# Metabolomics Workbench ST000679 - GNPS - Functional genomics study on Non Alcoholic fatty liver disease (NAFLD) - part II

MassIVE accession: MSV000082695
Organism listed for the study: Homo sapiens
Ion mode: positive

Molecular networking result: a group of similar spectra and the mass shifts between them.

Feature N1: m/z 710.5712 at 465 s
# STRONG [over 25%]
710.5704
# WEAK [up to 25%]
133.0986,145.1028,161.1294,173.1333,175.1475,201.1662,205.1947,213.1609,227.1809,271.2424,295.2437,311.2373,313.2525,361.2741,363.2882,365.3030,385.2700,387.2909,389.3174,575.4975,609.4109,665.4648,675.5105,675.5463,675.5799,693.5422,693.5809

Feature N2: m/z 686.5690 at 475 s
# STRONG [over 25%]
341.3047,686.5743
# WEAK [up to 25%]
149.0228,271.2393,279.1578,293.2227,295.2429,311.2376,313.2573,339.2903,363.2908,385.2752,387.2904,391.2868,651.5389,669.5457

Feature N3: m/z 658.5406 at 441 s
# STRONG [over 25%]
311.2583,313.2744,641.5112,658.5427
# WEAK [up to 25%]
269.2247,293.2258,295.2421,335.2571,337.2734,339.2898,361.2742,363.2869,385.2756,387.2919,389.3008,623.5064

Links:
N2 = N3 +C2H4 (28.0283)
N1 = N3 +C4H4 (52.0306)

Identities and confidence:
N3: DG 38:6, C41H68O5, [M+NH4]+; diacylglycerol by its class-specific fragments.
N2: Level 3: DG 40:6 | C43H72O5 | [M+NH4]+. Sum composition; the individual chains are not resolved.
N1: Likely formula C45H72O5 ([M+NH4]+, ion C45H76NO5+). Likely class: Glycerolipids.
